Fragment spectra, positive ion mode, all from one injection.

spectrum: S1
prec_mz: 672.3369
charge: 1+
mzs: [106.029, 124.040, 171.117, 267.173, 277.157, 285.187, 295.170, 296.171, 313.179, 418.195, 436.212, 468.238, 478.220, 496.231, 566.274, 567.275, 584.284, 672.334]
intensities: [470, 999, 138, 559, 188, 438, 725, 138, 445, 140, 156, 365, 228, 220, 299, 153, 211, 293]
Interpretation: C36H50NO11+; most likely C36H49NO11 as [M+H]+. No structure assigned. Confidence 0.93. RT 407 s.
Annotated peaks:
- 106.029 C6H4NO+
- 124.040 C6H6NO2+
- 171.117 C13H15+
- 267.173 C19H23O+
- 277.157 C20H21O+
- 285.187 C19H25O2+
- 295.170 C20H23O2+
- 313.179 C20H25O3+
- 478.220 C28H32NO6+
- 496.231 C28H34NO7+
- 566.274 C32H40NO8+
- 567.275 C29H43O11+
- 584.284 C32H42NO9+
- 672.334 C36H50NO11+ precursor

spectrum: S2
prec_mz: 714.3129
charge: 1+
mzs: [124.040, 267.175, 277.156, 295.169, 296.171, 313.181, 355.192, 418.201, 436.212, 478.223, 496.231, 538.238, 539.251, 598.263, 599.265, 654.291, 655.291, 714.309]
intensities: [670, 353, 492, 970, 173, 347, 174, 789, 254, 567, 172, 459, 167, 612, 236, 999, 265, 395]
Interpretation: C37H48NO13+; most likely C37H47NO13 as [M+H]+. No structure assigned. Confidence 0.95. RT 407 s.
Annotated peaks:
- 124.040 C6H6NO2+
- 267.175 C19H23O+
- 277.156 C20H21O+
- 295.169 C20H23O2+
- 418.201 C26H28NO4+
- 496.231 C28H34NO7+
- 538.238 C30H36NO8+
- 539.251 C27H39O11+
- 598.263 C32H40NO10+
- 654.291 C35H44NO11+
- 714.309 C37H48NO13+ precursor

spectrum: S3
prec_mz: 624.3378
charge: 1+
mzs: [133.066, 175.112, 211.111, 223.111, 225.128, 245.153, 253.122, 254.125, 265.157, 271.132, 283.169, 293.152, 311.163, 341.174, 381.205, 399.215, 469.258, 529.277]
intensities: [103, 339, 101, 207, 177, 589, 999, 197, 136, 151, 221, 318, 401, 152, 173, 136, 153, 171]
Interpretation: C32H50NO11+; most likely C32H46O11 as [M+NH4]+. No structure assigned. Confidence 0.91. RT 426 s.
Annotated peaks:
- 133.066 C9H9O+
- 175.112 C12H15O+
- 211.111 C15H15O+
- 223.111 C16H15O+
- 225.128 C16H17O+
- 245.153 C16H21O2+
- 253.122 C17H17O2+
- 265.157 C19H21O+
- 271.132 C17H19O3+
- 283.169 C19H23O2+
- 293.152 C20H21O2+
- 311.163 C20H23O3+
- 341.174 C21H25O4+
- 399.215 C24H31O5+
- 469.258 C21H41O11+
- 529.277 C30H41O8+

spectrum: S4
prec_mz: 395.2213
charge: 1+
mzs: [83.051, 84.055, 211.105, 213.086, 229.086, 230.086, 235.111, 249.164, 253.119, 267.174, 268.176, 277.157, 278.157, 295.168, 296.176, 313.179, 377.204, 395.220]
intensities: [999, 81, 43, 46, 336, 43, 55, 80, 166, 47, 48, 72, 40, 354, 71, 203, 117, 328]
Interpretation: Ion formula C25H31O4+; adduct and structure open. Confidence 1.00. RT 427 s.
Annotated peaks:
- 83.051 C5H7O+
- 229.086 C14H13O3+
- 235.111 C17H15O+
- 249.164 C19H21+
- 267.174 C19H23O+
- 277.157 C20H21O+
- 295.168 C20H23O2+
- 313.179 C20H25O3+
- 395.220 C25H31O4+ precursor

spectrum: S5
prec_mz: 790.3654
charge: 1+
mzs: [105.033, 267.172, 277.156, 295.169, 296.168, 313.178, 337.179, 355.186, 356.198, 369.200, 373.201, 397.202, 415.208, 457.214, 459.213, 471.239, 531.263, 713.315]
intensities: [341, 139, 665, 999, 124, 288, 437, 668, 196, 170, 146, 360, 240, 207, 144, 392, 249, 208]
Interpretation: Ion formula C40H56NO15+; adduct and structure open. Confidence 0.98. RT 441 s.
Annotated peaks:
- 105.033 C7H5O+
- 267.172 C19H23O+
- 277.156 C20H21O+
- 295.169 C20H23O2+
- 296.168 C12H26NO7+
- 313.178 C20H25O3+
- 337.179 C22H25O3+
- 355.186 C22H27O4+
- 373.201 C22H29O5+
- 459.213 C29H31O5+
- 713.315 C38H49O13+

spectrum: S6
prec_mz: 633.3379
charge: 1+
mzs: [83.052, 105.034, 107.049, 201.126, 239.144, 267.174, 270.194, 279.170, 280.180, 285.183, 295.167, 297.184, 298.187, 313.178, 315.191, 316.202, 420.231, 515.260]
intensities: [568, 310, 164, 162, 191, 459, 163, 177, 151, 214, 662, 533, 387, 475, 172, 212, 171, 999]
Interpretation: Ion formula C33H49N2O10+; adduct and structure open. This ion alone may not settle the call. Confidence 0.96. RT 451 s.
Annotated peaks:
- 105.034 C7H5O+
- 107.049 C7H7O+
- 201.126 C14H17O+
- 239.144 C17H19O+
- 267.174 C19H23O+
- 279.170 C15H23N2O3+
- 297.184 C20H25O2+
- 298.187 C12H28NO7+
- 315.191 C15H27N2O5+

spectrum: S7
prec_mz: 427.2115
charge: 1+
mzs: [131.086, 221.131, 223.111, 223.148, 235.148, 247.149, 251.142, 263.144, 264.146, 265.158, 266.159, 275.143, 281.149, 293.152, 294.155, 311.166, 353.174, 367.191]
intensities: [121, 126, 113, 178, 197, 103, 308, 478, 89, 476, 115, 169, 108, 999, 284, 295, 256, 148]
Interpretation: Ion formula C25H31O6+; adduct and structure open. Confidence 0.97. RT 457 s.
Annotated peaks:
- 131.086 C10H11+
- 221.131 C17H17+
- 223.111 C16H15O+
- 223.148 C17H19+
- 235.148 C18H19+
- 247.149 C19H19+
- 251.142 C18H19O+
- 263.144 C19H19O+
- 265.158 C19H21O+
- 275.143 C20H19O+
- 293.152 C20H21O2+
- 311.166 C20H23O3+
- 353.174 C22H25O4+
- 367.191 C23H27O4+

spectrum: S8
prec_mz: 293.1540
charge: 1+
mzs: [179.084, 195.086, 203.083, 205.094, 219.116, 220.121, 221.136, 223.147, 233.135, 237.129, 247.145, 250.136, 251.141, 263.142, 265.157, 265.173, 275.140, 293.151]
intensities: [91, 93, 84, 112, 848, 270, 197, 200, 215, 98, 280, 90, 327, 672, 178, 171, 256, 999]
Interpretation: Ion formula C20H21O2+; adduct and structure open. Possibly formed in the source. Confidence 0.91. RT 459 s.
Annotated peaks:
- 179.084 C14H11+
- 203.083 C16H11+
- 219.116 C17H15+
- 223.147 C17H19+
- 237.129 C17H17O+
- 247.145 C19H19+
- 251.141 C18H19O+
- 263.142 C19H19O+
- 265.157 C19H21O+
- 275.140 C20H19O+
- 293.151 C20H21O2+ precursor

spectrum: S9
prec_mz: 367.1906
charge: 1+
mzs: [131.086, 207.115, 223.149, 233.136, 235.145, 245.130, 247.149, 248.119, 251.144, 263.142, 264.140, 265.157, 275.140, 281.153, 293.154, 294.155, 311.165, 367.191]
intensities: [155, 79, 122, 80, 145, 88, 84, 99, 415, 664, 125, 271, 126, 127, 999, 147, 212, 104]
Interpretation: Ion formula C23H27O4+; adduct and structure open. Confidence 0.96. RT 462 s.
Annotated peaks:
- 131.086 C10H11+
- 207.115 C16H15+
- 223.149 C17H19+
- 235.145 C18H19+
- 245.130 C19H17+
- 247.149 C19H19+
- 251.144 C18H19O+
- 263.142 C19H19O+
- 265.157 C19H21O+
- 275.140 C20H19O+
- 281.153 C19H21O2+
- 293.154 C20H21O2+
- 311.165 C20H23O3+
- 367.191 C23H27O4+ precursor

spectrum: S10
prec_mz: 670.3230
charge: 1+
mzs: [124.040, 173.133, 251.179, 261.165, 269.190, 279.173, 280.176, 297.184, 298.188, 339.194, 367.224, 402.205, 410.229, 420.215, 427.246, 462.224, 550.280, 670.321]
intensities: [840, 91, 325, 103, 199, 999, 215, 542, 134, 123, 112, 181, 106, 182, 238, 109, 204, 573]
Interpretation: C36H48NO11+; most likely C36H47NO11 as [M+H]+. No structure assigned. Confidence 0.94. RT 466 s.
Annotated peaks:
- 124.040 C6H6NO2+
- 173.133 C13H17+
- 251.179 C19H23+
- 261.165 C20H21+
- 269.190 C19H25O+
- 279.173 C20H23O+
- 297.184 C20H25O2+
- 339.194 C22H27O3+
- 367.224 C24H31O3+
- 402.205 C26H28NO3+
- 410.229 C25H32NO4+
- 420.215 C26H30NO4+
- 462.224 C28H32NO5+
- 550.280 C32H40NO7+
- 670.321 C36H48NO11+ precursor

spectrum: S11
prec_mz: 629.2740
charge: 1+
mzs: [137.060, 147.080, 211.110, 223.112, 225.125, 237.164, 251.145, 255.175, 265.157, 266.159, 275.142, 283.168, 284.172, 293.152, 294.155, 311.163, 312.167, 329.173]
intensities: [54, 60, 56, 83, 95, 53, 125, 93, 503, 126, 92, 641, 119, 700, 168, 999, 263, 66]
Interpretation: Tentative: Resiniferatoxin (C37H40O9, [M+H]+), C=C(C)C12CC(C)C34OC(Cc5ccccc5)(OC1C3C=C(COC(=O)Cc1ccc(O)c(OC)c1)CC1(O)C(=O)C(C)=CC14)O2, or a close isomer. Class: Lipids and lipid-like molecules / Prenol lipids. RT 467 s.
Annotated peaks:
- 137.060 C8H9O2+
- 147.080 C10H11O+
- 211.110 C15H15O+
- 223.112 C16H15O+
- 225.125 C16H17O+
- 237.164 C18H21+
- 251.145 C18H19O+
- 255.175 C18H23O+
- 265.157 C19H21O+
- 275.142 C20H19O+
- 283.168 C19H23O2+
- 293.152 C20H21O2+
- 311.163 C20H23O3+

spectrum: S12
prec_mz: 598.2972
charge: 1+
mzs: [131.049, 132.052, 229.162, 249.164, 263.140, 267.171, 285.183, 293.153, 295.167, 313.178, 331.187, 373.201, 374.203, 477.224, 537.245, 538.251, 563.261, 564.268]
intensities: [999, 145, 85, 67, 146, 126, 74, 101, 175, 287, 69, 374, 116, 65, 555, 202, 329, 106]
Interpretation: C33H44NO9+; most likely C33H40O9 as [M+NH4]+. No structure assigned. Confidence 0.95. RT 468 s.
Annotated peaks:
- 131.049 C9H7O+
- 249.164 C19H21+
- 263.140 C19H19O+
- 267.171 C19H23O+
- 285.183 C19H25O2+
- 293.153 C20H21O2+
- 295.167 C20H23O2+
- 313.178 C20H25O3+
- 331.187 C20H27O4+
- 373.201 C22H29O5+
- 477.224 C29H33O6+
- 537.245 C31H37O8+
- 563.261 C33H39O8+

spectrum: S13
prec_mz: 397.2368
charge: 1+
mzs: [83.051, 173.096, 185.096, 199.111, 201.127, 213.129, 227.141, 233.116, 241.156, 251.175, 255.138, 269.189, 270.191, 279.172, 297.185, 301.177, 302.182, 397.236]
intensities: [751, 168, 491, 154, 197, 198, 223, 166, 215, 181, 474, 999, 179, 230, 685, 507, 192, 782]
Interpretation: Ion formula C25H33O4+; adduct and structure open. Confidence 1.00. RT 470 s.
Candidates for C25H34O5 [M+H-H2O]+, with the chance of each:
- CC(C)=CCCC1(C)C=CC(OC(=O)C=C(C)C)C(C)(O)C=CC(=O)C(C=O)=CC1: 10%
- other: 90%
Annotated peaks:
- 83.051 C5H7O+
- 173.096 C12H13O+
- 185.096 C13H13O+
- 199.111 C14H15O+
- 201.127 C14H17O+
- 213.129 C15H17O+
- 227.141 C16H19O+
- 233.116 C14H17O3+
- 241.156 C17H21O+
- 255.138 C17H19O2+
- 269.189 C19H25O+
- 279.172 C20H23O+
- 297.185 C20H25O2+
- 301.177 C19H25O3+
- 397.236 C25H33O4+ precursor

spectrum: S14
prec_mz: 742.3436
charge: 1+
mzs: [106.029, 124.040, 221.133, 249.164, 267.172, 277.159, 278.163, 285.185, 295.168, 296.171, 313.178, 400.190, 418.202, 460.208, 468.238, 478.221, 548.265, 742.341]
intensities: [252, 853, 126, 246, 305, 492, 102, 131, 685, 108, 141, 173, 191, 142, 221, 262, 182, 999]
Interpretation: C39H52NO13+; most likely C39H51NO13 as [M+H]+. No structure assigned. Confidence 0.91. RT 473 s.
Annotated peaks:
- 106.029 C6H4NO+
- 124.040 C6H6NO2+
- 221.133 C17H17+
- 249.164 C19H21+
- 267.172 C19H23O+
- 277.159 C20H21O+
- 285.185 C19H25O2+
- 295.168 C20H23O2+
- 313.178 C20H25O3+
- 400.190 C26H26NO3+
- 460.208 C28H30NO5+
- 478.221 C28H32NO6+
- 742.341 C39H52NO13+ precursor

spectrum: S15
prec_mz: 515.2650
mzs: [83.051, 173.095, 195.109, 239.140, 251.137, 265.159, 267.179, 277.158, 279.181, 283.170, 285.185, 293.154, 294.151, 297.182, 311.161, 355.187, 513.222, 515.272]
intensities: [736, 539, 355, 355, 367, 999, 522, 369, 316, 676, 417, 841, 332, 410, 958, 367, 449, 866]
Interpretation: No annotation. RT 473 s.

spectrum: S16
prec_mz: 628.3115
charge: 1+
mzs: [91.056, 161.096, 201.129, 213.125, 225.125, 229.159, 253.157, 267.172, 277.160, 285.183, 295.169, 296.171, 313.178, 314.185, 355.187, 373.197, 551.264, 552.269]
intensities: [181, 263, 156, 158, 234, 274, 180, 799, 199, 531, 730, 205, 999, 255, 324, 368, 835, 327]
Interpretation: C34H46NO10+; most likely C34H42O10 as [M+NH4]+. No structure assigned. Likely class: Prenol lipids. Confidence 0.99. RT 482 s.
Annotated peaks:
- 161.096 C11H13O+
- 213.125 C15H17O+
- 225.125 C16H17O+
- 229.159 C16H21O+
- 253.157 C18H21O+
- 267.172 C19H23O+
- 277.160 C20H21O+
- 285.183 C19H25O2+
- 295.169 C20H23O2+
- 313.178 C20H25O3+
- 355.187 C22H27O4+
- 373.197 C22H29O5+
- 551.264 C32H39O8+

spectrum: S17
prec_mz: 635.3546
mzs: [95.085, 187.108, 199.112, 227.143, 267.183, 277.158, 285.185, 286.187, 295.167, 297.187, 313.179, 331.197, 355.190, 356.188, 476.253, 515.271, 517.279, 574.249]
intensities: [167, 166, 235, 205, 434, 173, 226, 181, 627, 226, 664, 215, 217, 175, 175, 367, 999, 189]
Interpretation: No confident match or formula. RT 483 s.

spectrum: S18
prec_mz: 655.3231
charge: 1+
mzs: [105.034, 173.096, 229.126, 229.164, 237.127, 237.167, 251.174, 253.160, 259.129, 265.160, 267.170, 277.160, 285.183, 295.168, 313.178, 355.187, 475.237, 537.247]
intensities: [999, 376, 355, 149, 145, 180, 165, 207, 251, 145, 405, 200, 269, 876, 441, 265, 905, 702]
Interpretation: Ion formula C35H47N2O10+; adduct and structure open. This ion alone may not settle the call. Confidence 0.94. RT 488 s.
Annotated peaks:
- 105.034 C7H5O+
- 173.096 C12H13O+
- 237.127 C17H17O+
- 237.167 C11H25O5+
- 251.174 C14H23N2O2+
- 253.160 C18H21O+
- 259.129 C11H19N2O5+
- 265.160 C19H21O+
- 267.170 C14H23N2O3+
- 277.160 C20H21O+

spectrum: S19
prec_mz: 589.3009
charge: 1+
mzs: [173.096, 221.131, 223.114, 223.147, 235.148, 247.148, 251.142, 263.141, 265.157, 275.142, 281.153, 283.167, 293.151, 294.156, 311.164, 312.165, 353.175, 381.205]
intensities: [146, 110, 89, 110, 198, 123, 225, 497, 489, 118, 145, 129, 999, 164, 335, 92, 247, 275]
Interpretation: Ion formula C32H45O10+; adduct and structure open. This ion alone may not settle the call. Confidence 0.94. RT 510 s.
Annotated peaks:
- 173.096 C12H13O+
- 221.131 C17H17+
- 223.114 C16H15O+
- 223.147 C17H19+
- 235.148 C18H19+
- 247.148 C19H19+
- 251.142 C18H19O+
- 263.141 C19H19O+
- 265.157 C19H21O+
- 275.142 C20H19O+
- 281.153 C19H21O2+
- 283.167 C19H23O2+
- 293.151 C20H21O2+
- 311.164 C20H23O3+
- 353.175 C22H25O4+
- 381.205 C24H29O4+

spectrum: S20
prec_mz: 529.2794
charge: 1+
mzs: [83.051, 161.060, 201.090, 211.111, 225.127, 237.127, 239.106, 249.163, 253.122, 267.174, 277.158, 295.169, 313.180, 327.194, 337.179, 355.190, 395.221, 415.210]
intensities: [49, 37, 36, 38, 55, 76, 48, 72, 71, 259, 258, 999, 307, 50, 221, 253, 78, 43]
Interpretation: Ion formula C30H41O8+; adduct and structure open. Likely class: Prenol lipids. Confidence 1.00. RT 513 s.
Annotated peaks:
- 83.051 C5H7O+
- 225.127 C16H17O+
- 237.127 C17H17O+
- 239.106 C16H15O2+
- 249.163 C19H21+
- 253.122 C17H17O2+
- 267.174 C19H23O+
- 277.158 C20H21O+
- 295.169 C20H23O2+
- 313.180 C20H25O3+
- 327.194 C21H27O3+
- 337.179 C22H25O3+
- 355.190 C22H27O4+
- 395.221 C25H31O4+
- 415.210 C24H31O6+

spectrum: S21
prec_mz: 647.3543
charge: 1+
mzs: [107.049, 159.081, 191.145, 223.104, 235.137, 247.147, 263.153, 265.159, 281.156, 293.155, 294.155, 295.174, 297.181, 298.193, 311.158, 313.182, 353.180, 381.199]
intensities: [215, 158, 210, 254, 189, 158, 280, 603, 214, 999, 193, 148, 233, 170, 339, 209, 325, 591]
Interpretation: Ion formula C34H51N2O10+; adduct and structure open. This ion alone may not settle the call. Confidence 0.96. RT 516 s.
Annotated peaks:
- 107.049 C7H7O+
- 159.081 C11H11O+
- 247.147 C19H19+
- 263.153 C18H19N2+
- 265.159 C19H21O+
- 293.155 C20H21O2+
- 294.155 C12H24NO7+
- 295.174 C13H27O7+
- 311.158 C15H23N2O5+
- 353.180 C15H29O9+
- 381.199 C19H29N2O6+

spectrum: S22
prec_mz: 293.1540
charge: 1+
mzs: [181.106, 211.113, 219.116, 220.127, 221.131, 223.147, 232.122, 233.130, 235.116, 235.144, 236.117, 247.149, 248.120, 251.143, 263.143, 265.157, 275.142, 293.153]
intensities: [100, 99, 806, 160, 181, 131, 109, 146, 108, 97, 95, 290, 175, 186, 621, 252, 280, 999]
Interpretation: Ion formula C20H21O2+; adduct and structure open. Confidence 0.91. RT 519 s.
Annotated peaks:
- 211.113 C15H15O+
- 219.116 C17H15+
- 221.131 C17H17+
- 223.147 C17H19+
- 233.130 C18H17+
- 247.149 C19H19+
- 251.143 C18H19O+
- 263.143 C19H19O+
- 265.157 C19H21O+
- 275.142 C20H19O+
- 293.153 C20H21O2+ precursor

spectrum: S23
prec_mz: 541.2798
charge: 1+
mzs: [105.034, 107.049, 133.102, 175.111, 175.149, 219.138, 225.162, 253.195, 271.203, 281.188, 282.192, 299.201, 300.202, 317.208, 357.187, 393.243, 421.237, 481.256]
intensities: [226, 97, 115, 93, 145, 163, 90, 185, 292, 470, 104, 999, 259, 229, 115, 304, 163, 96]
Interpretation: C31H41O8+; most likely C31H40O8 as [M+H]+. No structure assigned. Confidence 0.95. RT 524 s.
Annotated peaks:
- 105.034 C7H5O+
- 107.049 C7H7O+
- 133.102 C10H13+
- 175.111 C12H15O+
- 175.149 C13H19+
- 219.138 C14H19O2+
- 225.162 C17H21+
- 253.195 C19H25+
- 271.203 C19H27O+
- 281.188 C20H25O+
- 299.201 C20H27O2+
- 317.208 C20H29O3+
- 357.187 C18H29O7+
- 421.237 C27H33O4+
- 481.256 C29H37O6+

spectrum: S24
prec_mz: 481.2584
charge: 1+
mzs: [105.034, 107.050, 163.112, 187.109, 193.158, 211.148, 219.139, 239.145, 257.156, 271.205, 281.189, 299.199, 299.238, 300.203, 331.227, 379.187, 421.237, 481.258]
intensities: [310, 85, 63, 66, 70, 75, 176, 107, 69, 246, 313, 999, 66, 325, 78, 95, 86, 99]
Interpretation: Ion formula C29H37O6+; adduct and structure open. Confidence 1.00. RT 526 s.
Annotated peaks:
- 105.034 C7H5O+
- 107.050 C7H7O+
- 163.112 C11H15O+
- 187.109 C13H15O+
- 193.158 C13H21O+
- 211.148 C16H19+
- 219.139 C14H19O2+
- 239.145 C17H19O+
- 257.156 C17H21O2+
- 271.205 C19H27O+
- 281.189 C20H25O+
- 299.199 C20H27O2+
- 299.238 C21H31O+
- 331.227 C21H31O3+
- 379.187 C24H27O4+
- 421.237 C27H33O4+
- 481.258 C29H37O6+ precursor

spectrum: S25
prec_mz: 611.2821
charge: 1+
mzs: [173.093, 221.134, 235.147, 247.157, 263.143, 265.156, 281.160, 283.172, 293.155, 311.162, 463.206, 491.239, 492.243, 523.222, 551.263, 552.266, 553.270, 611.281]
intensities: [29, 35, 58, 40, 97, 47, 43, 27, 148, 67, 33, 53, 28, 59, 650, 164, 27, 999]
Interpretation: C32H44NaO10+; most likely C32H44O10 as [M+Na]+. No structure assigned. Confidence 0.96. RT 528 s.
Annotated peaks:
- 173.093 C10H14NaO+
- 221.134 C17H17+
- 281.160 C12H25O7+
- 463.206 C26H32NaO6+
- 611.281 C32H44NaO10+ precursor

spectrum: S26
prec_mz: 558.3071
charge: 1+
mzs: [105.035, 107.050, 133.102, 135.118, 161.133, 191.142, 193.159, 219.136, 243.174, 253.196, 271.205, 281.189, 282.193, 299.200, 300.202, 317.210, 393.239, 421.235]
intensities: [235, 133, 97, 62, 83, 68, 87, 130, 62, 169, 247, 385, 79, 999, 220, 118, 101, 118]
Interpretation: C31H44NO8+; most likely C31H40O8 as [M+NH4]+. No structure assigned. Confidence 0.91. RT 528 s.
Annotated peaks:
- 105.035 C7H5O+
- 107.050 C7H7O+
- 133.102 C10H13+
- 135.118 C10H15+
- 161.133 C12H17+
- 191.142 C13H19O+
- 193.159 C13H21O+
- 219.136 C14H19O2+
- 243.174 C17H23O+
- 253.196 C19H25+
- 271.205 C19H27O+
- 281.189 C20H25O+
- 299.200 C20H27O2+
- 317.210 C20H29O3+
- 393.239 C26H33O3+
- 421.235 C27H33O4+

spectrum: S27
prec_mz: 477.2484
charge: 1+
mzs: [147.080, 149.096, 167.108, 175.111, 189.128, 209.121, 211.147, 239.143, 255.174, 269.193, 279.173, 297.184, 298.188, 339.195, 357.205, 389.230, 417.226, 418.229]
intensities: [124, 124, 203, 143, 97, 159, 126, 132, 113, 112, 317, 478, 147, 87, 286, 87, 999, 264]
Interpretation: C26H37O8+; most likely C26H36O8 as [M+H]+. No structure assigned. Likely class: Prenol lipids. Confidence 0.99. RT 537 s.
Annotated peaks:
- 147.080 C10H11O+
- 149.096 C10H13O+
- 167.108 C10H15O2+
- 175.111 C12H15O+
- 189.128 C13H17O+
- 211.147 C16H19+
- 239.143 C17H19O+
- 255.174 C18H23O+
- 269.193 C19H25O+
- 279.173 C20H23O+
- 297.184 C20H25O2+
- 339.195 C22H27O3+
- 357.205 C22H29O4+
- 389.230 C23H33O5+
- 417.226 C24H33O6+

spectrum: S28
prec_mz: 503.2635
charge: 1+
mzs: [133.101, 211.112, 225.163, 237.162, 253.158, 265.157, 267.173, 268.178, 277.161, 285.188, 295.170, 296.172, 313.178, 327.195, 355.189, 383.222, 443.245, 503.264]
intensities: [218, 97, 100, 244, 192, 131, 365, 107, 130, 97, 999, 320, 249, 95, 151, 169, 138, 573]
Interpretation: Ion formula C28H39O8+; adduct and structure open. Likely class: Prenol lipids. Confidence 0.97. RT 546 s.
Annotated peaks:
- 133.101 C10H13+
- 211.112 C15H15O+
- 225.163 C17H21+
- 237.162 C18H21+
- 253.158 C18H21O+
- 265.157 C19H21O+
- 267.173 C19H23O+
- 277.161 C20H21O+
- 295.170 C20H23O2+
- 313.178 C20H25O3+
- 327.195 C21H27O3+
- 355.189 C22H27O4+
- 383.222 C24H31O4+
- 443.245 C26H35O6+
- 503.264 C28H39O8+ precursor

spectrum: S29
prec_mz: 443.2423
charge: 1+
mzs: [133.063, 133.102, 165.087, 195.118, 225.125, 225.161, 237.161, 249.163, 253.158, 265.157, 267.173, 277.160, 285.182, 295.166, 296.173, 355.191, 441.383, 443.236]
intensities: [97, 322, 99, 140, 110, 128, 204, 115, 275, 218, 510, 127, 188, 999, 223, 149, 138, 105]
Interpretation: Ion formula C26H35O6+; adduct and structure open. Confidence 0.91. RT 550 s.
Annotated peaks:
- 133.063 C9H9O+
- 133.102 C10H13+
- 195.118 C15H15+
- 225.125 C16H17O+
- 225.161 C17H21+
- 237.161 C18H21+
- 249.163 C19H21+
- 253.158 C18H21O+
- 265.157 C19H21O+
- 267.173 C19H23O+
- 277.160 C20H21O+
- 285.182 C19H25O2+
- 295.166 C20H23O2+
- 355.191 C22H27O4+

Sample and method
Instrument: Maxis II q-TOF
Preparation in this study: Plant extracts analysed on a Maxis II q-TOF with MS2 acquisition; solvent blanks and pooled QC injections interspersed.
Run details: run type: pooled QC
Title: Various plant parts
Keywords: Euphorbia, LC-MS
